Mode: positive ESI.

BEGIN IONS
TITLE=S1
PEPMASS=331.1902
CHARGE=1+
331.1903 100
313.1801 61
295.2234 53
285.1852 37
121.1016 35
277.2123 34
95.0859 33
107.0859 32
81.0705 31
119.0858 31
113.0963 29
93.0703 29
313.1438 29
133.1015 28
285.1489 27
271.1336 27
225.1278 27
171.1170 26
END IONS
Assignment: Composition C20H27O4+; not identified further. Elutes at 494 s.
Annotated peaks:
- 331.1903 = C20H27O4+ (precursor)
- 313.1801 = C20H25O3+ (H2O lost)
- 285.1852 = C19H25O2+ (CH2O2 lost)
- 285.1489 = C18H21O3+ (C2H6O lost)
- 271.1336 = C17H19O3+ (C3H8O lost)
- 225.1278 = C16H17O+
- 171.1170 = C13H15+
- 121.1016 = C9H13+
- 119.0858 = C9H11+
- 113.0963 = C7H13O+
- 107.0859 = C8H11+
- 95.0859 = C7H11+
- 93.0703 = C7H9+
- 81.0705 = C6H9+

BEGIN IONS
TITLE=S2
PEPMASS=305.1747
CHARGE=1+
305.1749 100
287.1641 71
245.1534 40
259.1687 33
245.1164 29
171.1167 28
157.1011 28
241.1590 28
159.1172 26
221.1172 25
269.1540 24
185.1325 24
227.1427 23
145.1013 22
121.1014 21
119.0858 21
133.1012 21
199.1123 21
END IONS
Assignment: Composition C18H25O4+; not identified further. Elutes at 492 s.
Annotated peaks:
- 305.1749 = C18H25O4+ (precursor)
- 287.1641 = C18H23O3+ (H2O lost)
- 269.1540 = C18H21O2+ (2 H2O lost)
- 245.1534 = C16H21O2+ (C2H4O2 lost)
- 241.1590 = C17H21O+ (CH2O2 + H2O lost)
- 227.1427 = C16H19O+ (C2H6O3 lost)
- 221.1172 = C13H17O3+ (C5H8O lost)
- 199.1123 = C14H15O+
- 185.1325 = C14H17+
- 171.1167 = C13H15+
- 159.1172 = C12H15+
- 121.1014 = C9H13+
- 119.0858 = C9H11+

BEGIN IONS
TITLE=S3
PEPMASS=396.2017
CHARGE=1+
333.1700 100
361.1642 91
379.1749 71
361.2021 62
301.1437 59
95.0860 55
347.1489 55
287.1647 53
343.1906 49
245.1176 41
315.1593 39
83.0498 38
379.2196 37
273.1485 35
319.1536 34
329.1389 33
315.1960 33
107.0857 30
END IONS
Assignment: C20H30NO7+; most likely C20H26O7 as [M+NH4]+. No structure assigned. Elutes at 494 s.
Annotated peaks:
- 379.1749 = C20H27O7+ (NH3 lost)
- 347.1489 = C19H23O6+ (CH7NO lost)
- 333.1700 = C19H25O5+ (CH5NO2 lost)
- 329.1389 = C19H21O5+ (CH9NO2 lost)
- 315.1593 = C19H23O4+ (CH7NO3 lost)
- 301.1437 = C18H21O4+ (C2H9NO3 lost)
- 287.1647 = C18H23O3+
- 273.1485 = C17H21O3+
- 245.1176 = C15H17O3+
- 107.0857 = C8H11+
- 95.0860 = C7H11+
- 83.0498 = C5H7O+

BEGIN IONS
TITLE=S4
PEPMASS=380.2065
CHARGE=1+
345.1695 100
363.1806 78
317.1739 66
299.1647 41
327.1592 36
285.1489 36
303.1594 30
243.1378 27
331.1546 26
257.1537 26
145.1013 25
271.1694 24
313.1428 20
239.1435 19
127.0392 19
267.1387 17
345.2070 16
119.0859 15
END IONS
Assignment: C20H30NO6+; most likely C20H26O6 as [M+NH4]+. No structure assigned. Elutes at 490 s.
Annotated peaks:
- 363.1806 = C20H27O6+ (NH3 lost)
- 345.1695 = C20H25O5+ (H2O + NH3 lost)
- 331.1546 = C19H23O5+ (CH7NO lost)
- 327.1592 = C20H23O4+ (2 H2O + NH3 lost)
- 303.1594 = C18H23O4+ (C2H7NO2 lost)
- 299.1647 = C19H23O3+ (CH7NO3 lost)
- 285.1489 = C18H21O3+ (C2H9NO3 lost)
- 271.1694 = C18H23O2+
- 267.1387 = C18H19O2+
- 257.1537 = C17H21O2+
- 243.1378 = C16H19O2+
- 239.1435 = C17H19O+
- 127.0392 = C6H7O3+
- 119.0859 = C9H11+

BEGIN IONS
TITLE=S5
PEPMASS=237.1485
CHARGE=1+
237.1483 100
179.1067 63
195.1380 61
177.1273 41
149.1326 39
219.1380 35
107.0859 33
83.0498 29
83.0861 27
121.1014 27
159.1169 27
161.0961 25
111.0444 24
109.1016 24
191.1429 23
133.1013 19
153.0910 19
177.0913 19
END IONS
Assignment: C14H21O3+; most likely C14H20O3 as [M+H]+. No structure assigned. Elutes at 495 s.
Annotated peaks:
- 237.1483 = C14H21O3+ (precursor)
- 219.1380 = C14H19O2+ (H2O lost)
- 195.1380 = C12H19O2+ (C2H2O lost)
- 191.1429 = C13H19O+ (CH2O2 lost)
- 179.1067 = C11H15O2+ (C3H6O lost)
- 177.1273 = C12H17O+ (C2H4O2 lost)
- 177.0913 = C11H13O2+ (C3H8O lost)
- 161.0961 = C11H13O+ (C3H8O2 lost)
- 159.1169 = C12H15+ (C2H6O3 lost)
- 153.0910 = C9H13O2+ (C5H8O lost)
- 149.1326 = C11H17+ (C3H4O3 lost)
- 121.1014 = C9H13+
- 111.0444 = C6H7O2+
- 109.1016 = C8H13+
- 107.0859 = C8H11+
- 83.0861 = C6H11+
- 83.0498 = C5H7O+

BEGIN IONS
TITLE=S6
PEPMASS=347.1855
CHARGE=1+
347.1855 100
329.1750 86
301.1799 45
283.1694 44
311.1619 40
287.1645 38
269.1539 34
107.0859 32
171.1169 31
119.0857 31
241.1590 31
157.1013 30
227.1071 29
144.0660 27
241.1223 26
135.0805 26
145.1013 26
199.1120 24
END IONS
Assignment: Composition C20H27O5+; not identified further. Elutes at 490 s.
Annotated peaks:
- 347.1855 = C20H27O5+ (precursor)
- 329.1750 = C20H25O4+ (H2O lost)
- 301.1799 = C19H25O3+ (CH2O2 lost)
- 287.1645 = C18H23O3+ (C2H4O2 lost)
- 283.1694 = C19H23O2+ (CH2O2 + H2O lost)
- 269.1539 = C18H21O2+ (C2H6O3 lost)
- 241.1590 = C17H21O+
- 241.1223 = C16H17O2+
- 227.1071 = C15H15O2+
- 199.1120 = C14H15O+
- 171.1169 = C13H15+
- 135.0805 = C9H11O+
- 119.0857 = C9H11+
- 107.0859 = C8H11+

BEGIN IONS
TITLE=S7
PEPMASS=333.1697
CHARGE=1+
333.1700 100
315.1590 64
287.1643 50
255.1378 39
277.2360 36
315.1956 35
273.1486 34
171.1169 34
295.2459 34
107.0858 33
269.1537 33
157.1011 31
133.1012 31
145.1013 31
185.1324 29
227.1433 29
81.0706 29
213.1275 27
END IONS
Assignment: Composition C19H25O5+; not identified further. Elutes at 492 s.
Annotated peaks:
- 333.1700 = C19H25O5+ (precursor)
- 315.1590 = C19H23O4+ (H2O lost)
- 287.1643 = C18H23O3+ (CH2O2 lost)
- 273.1486 = C17H21O3+ (C2H4O2 lost)
- 269.1537 = C18H21O2+ (CH2O2 + H2O lost)
- 255.1378 = C17H19O2+ (C2H6O3 lost)
- 227.1433 = C16H19O+
- 213.1275 = C15H17O+
- 185.1324 = C14H17+
- 171.1169 = C13H15+
- 107.0858 = C8H11+
- 81.0706 = C6H9+

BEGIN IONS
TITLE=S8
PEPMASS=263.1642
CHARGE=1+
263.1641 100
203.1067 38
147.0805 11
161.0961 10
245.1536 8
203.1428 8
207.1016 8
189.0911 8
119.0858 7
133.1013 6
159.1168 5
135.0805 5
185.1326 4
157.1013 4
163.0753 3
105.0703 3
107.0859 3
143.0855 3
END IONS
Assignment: Composition C16H23O3+; not identified further. Elutes at 492 s.
Annotated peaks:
- 263.1641 = C16H23O3+ (precursor)
- 245.1536 = C16H21O2+ (H2O lost)
- 207.1016 = C12H15O3+ (C4H8 lost)
- 203.1428 = C14H19O+ (C2H4O2 lost)
- 203.1067 = C13H15O2+ (C3H8O lost)
- 189.0911 = C12H13O2+ (C4H10O lost)
- 185.1326 = C14H17+ (C2H6O3 lost)
- 163.0753 = C10H11O2+
- 161.0961 = C11H13O+
- 159.1168 = C12H15+
- 147.0805 = C10H11O+
- 143.0855 = C11H11+
- 135.0805 = C9H11O+
- 119.0858 = C9H11+
- 107.0859 = C8H11+
- 105.0703 = C8H9+

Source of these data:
Source given for the study: environmental samples
Mass spectrometer: Q Exactive
Preparation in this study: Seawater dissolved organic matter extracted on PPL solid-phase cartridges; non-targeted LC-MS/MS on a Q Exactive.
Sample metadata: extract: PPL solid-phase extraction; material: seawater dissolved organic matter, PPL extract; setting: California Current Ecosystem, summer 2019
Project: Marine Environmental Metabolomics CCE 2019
